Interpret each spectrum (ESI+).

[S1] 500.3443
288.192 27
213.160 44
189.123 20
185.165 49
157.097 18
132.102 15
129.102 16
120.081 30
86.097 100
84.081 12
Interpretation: Composition C24H46N5O6+; not identified further. This ion alone may not settle the call. Observed at 5.0 min.

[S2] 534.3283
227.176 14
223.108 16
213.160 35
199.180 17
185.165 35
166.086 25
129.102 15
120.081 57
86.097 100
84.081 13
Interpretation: C27H44N5O6+; most likely C27H43N5O6 as [M+H]+. No structure assigned. Class: Polypeptides. Observed at 5.1 min.

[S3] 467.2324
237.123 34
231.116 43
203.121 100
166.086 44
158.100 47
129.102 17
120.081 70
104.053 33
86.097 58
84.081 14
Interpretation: C22H35N4O5S+; most likely C22H34N4O5S as [M+H]+. No structure assigned. Observed at 4.6 min.
Ranked candidates for C22H34N4O5S [M+H]+: CSCCC(N)C(=O)NC(C(=O)NC(C)C(=O)NC(Cc1ccccc1)C(=O)O)C(C)C (in silico) 11% | something else 89%

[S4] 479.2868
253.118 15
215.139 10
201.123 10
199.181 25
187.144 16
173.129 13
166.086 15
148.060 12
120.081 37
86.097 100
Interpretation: C24H39N4O6+; most likely C24H38N4O6 as [M+H]+. No structure assigned. Class: Polypeptides. Observed at 5.1 min.

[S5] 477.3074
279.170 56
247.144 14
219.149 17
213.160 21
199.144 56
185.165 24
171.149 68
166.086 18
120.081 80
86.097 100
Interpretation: C25H41N4O5+; most likely C25H40N4O5 as [M+H]+. No structure assigned. Class: Polypeptides. Observed at 5.5 min.

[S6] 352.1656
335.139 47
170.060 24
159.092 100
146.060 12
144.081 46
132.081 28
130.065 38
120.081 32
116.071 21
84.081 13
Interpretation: [M+H]+ of Trp-Phe (C20H21N3O3); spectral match. C(c1ccccc1)C(NC(=O)C(N)Cc1c[nH]c2ccccc12)C(=O)O. Observed at 4.9 min.

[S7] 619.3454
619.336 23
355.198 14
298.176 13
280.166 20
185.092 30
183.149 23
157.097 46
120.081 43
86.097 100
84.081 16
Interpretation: C30H47N6O8+; most likely C30H46N6O8 as [M+H]+. No structure assigned. Class: Polypeptides. Observed at 5.0 min.

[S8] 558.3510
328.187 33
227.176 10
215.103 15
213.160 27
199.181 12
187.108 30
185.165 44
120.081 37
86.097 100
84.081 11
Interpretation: C26H48N5O8+; most likely C26H47N5O8 as [M+H]+. No structure assigned. Observed at 5.0 min.

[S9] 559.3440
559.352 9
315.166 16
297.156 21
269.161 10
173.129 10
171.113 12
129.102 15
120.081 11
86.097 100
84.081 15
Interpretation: C25H47N6O8+; most likely C25H46N6O8 as [M+H]+. No structure assigned. Class: Carboxylic acids and derivatives. Observed at 4.6 min.

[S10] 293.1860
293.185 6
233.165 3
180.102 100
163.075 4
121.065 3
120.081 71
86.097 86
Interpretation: C16H25N2O3+; most likely C16H24N2O3 as [M+H]+. No structure assigned. Class: Carboxylic acids and derivatives. Observed at 5.2 min.
Ranked candidates for C16H24N2O3 [M+H]+: COC(=O)C(Cc1ccccc1)NC(=O)C(N)CC(C)C 53% | something else 47%

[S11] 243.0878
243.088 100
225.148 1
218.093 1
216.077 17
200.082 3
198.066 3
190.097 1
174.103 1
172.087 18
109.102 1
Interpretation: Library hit: lumichrome; C12H10N4O2; [M+H]+; Cc1cc2nc3[nH]c(=O)[nH]c(=O)c3nc2cc1C. Compound class: Organoheterocyclic compounds > Pteridines and derivatives. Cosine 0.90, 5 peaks. Observed at 5.2 min.

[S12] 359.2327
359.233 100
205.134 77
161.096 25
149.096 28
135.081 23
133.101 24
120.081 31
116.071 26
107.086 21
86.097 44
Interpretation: C21H31N2O3+; most likely C21H30N2O3 as [M+H]+. No structure assigned. Observed at 5.3 min.

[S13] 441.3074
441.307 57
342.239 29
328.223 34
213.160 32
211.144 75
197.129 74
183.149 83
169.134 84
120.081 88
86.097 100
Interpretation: C22H41N4O5+; most likely C22H40N4O5 as [M+H]+. No structure assigned. Observed at 5.0 min.

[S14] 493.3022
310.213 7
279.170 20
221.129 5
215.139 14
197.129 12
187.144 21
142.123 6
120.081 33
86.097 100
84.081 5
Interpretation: C25H41N4O6+; most likely C25H40N4O6 as [M+H]+. No structure assigned. Observed at 5.5 min.

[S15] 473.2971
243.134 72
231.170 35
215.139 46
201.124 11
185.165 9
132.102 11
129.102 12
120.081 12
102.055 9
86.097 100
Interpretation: C22H41N4O7+; most likely C22H40N4O7 as [M+H]+. No structure assigned. Observed at 4.6 min.

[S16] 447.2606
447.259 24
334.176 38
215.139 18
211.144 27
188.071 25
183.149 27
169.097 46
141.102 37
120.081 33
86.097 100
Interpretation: C23H35N4O5+; most likely C23H34N4O5 as [M+H]+. No structure assigned. Class: Polypeptides. Observed at 4.7 min.
Ranked candidates for C23H34N4O5 [M+H]+: CC(C)CC(N)C(=O)N1CCCC1C(=O)NC(C)C(=O)NC(Cc1ccccc1)C(=O)O (in silico) 6% | CCC(C)C(N)C(=O)N1CCCC1C(=O)NC(C)C(=O)NC(Cc1ccccc1)C(=O)O (in silico) 4% | something else 90%

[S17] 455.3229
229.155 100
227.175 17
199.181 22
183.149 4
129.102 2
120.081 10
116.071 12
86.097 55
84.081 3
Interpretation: Composition C23H43N4O5+; not identified further. Observed at 5.0 min.

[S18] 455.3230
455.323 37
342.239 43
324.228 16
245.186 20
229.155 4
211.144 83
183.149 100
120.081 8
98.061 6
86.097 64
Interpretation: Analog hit: diprotin A | CCC(C)C(N)C(=O)N1CCCC1C(=O)NC(C(=O)O)C(C)CC | [M+H]+ | delta +113.0841 | +C6H11NO. Formula C23H42N4O5, [M+H]+. Most simply a leucine or isoleucine residue added, position undetermined. The formula is firmer than the structure. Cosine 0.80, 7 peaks. Observed at 5.5 min.

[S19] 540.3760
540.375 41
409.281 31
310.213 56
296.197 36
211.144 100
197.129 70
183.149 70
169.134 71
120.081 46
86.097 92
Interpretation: C27H50N5O6+; most likely C27H49N5O6 as [M+H]+. No structure assigned. Class: Polypeptides. Observed at 5.4 min.

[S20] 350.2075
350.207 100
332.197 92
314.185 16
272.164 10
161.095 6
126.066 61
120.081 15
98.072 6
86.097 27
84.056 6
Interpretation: Best ion formula, uncertain: C18H28N3O4+. Observed at 5.5 min.

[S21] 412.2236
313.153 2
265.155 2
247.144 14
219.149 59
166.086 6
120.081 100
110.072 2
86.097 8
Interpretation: C23H30N3O4+; most likely C23H29N3O4 as [M+H]+. No structure assigned. Observed at 5.3 min.
Ranked candidates for C23H29N3O4 [M+H]+: Val-Phe-Phe, CC(C)C(N)C(=O)NC(Cc1ccccc1)C(=O)NC(Cc1ccccc1)C(=O)O 22% | Phe-Val-Phe, CC(C)C(NC(=O)C(N)Cc1ccccc1)C(=O)NC(Cc1ccccc1)C(=O)O 7% | something else 71%

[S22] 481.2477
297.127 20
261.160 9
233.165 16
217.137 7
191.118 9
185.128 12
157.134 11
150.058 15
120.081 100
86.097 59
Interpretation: C23H37N4O5S+; most likely C23H36N4O5S as [M+H]+. No structure assigned. Observed at 5.0 min.

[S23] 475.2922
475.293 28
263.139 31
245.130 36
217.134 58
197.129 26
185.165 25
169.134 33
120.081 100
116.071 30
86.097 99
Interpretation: C25H39N4O5+; most likely C25H38N4O5 as [M+H]+. No structure assigned. Class: Polypeptides. Observed at 5.4 min.

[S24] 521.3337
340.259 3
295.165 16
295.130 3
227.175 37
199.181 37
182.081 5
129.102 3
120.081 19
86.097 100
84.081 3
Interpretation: C27H45N4O6+; most likely C27H44N4O6 as [M+H]+. No structure assigned. Observed at 5.0 min.

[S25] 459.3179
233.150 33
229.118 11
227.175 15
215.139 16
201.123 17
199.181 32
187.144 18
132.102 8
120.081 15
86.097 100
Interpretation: C22H43N4O6+; most likely C22H42N4O6 as [M+H]+. No structure assigned. Class: Polypeptides. Observed at 4.9 min.

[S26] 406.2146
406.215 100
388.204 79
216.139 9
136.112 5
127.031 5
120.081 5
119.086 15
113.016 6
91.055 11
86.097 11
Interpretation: C23H33ClNO3+; most likely C23H32ClNO3 as [M+H]+. No structure assigned. Observed at 5.4 min.
Ranked candidates for C23H32ClNO3 [M+H]+: halichlorine, CC1C=CC(O)C=C(Cl)CCOC(=O)C2=CCC3CCCC4(CCCC14)N3C2 19% | something else 81%

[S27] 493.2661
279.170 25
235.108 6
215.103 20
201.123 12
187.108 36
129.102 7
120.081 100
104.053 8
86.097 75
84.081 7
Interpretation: C24H37N4O7+; most likely C24H36N4O7 as [M+H]+. No structure assigned. Class: Polypeptides. Observed at 5.1 min.

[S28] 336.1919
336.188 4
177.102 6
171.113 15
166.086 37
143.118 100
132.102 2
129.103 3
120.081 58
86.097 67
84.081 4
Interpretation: C17H26N3O4+; most likely C17H25N3O4 as [M+H]+. No structure assigned. Observed at 4.6 min.
Ranked candidates for C17H25N3O4 [M+H]+: Gly-Leu-Phe, CC(C)CC(NC(=O)CN)C(=O)NC(Cc1ccccc1)C(=O)O 20% | Leu-Gly-Phe, CC(C)CC(N)C(=O)NCC(=O)NC(Cc1ccccc1)C(=O)O 5% | Val-Ala-Phe, CC(NC(=O)C(N)C(C)C)C(=O)NC(Cc1ccccc1)C(=O)O 4% | something else 71%

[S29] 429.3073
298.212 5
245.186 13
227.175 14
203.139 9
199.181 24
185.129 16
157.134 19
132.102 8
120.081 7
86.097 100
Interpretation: C21H41N4O5+; most likely C21H40N4O5 as [M+H]+. No structure assigned. Class: Polypeptides. Observed at 5.1 min.

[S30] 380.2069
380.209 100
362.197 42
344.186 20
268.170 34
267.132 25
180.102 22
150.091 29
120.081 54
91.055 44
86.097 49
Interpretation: C20H30NO6+; most likely C20H29NO6 as [M+H]+. No structure assigned. Observed at 5.3 min.

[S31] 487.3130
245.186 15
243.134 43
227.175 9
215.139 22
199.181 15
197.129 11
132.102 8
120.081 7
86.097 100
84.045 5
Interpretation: C23H43N4O7+; most likely C23H42N4O7 as [M+H]+. No structure assigned. Observed at 5.2 min.

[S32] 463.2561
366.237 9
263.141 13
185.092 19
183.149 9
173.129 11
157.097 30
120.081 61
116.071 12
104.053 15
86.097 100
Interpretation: C23H35N4O6+; most likely C23H34N4O6 as [M+H]+. No structure assigned. Class: Polypeptides. Observed at 4.8 min.
Ranked candidates for C23H34N4O6 [M+H]+: CC(C)CC(NC(=O)C1CCCN1C(=O)C(N)CO)C(=O)NC(Cc1ccccc1)C(=O)O (in silico) 16% | something else 84%

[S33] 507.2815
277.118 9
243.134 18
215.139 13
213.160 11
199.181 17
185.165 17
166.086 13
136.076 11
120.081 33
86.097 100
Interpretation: C25H39N4O7+; most likely C25H38N4O7 as [M+H]+. No structure assigned. Observed at 4.9 min.

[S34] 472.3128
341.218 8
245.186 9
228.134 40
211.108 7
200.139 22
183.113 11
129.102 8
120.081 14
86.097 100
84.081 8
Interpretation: C22H42N5O6+; most likely C22H41N5O6 as [M+H]+. No structure assigned. Observed at 5.1 min.

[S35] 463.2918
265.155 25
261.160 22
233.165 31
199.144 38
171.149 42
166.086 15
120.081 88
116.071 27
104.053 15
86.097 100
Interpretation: C24H39N4O5+; most likely C24H38N4O5 as [M+H]+. No structure assigned. Class: Polypeptides. Observed at 4.9 min.

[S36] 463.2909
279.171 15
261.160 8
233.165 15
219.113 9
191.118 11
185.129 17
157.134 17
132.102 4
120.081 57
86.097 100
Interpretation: C24H39N4O5+; most likely C24H38N4O5 as [M+H]+. No structure assigned. Class: Polypeptides. Observed at 5.6 min.

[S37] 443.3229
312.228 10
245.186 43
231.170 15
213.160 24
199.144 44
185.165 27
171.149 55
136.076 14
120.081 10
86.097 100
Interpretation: C22H43N4O5+; most likely C22H42N4O5 as [M+H]+. No structure assigned. Observed at 5.1 min.

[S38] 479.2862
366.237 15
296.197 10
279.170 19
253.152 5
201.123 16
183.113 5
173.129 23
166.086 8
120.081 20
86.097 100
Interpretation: C24H39N4O6+; most likely C24H38N4O6 as [M+H]+. No structure assigned. Observed at 5.6 min.

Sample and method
Organism listed for the study: Lingulodinium
Acquired on: Q Exactive
Preparation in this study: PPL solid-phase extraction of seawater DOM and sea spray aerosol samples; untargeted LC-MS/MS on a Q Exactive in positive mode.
Method: positive mode
Material: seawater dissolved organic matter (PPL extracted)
Setting: coastal pier, red tide bloom
Project: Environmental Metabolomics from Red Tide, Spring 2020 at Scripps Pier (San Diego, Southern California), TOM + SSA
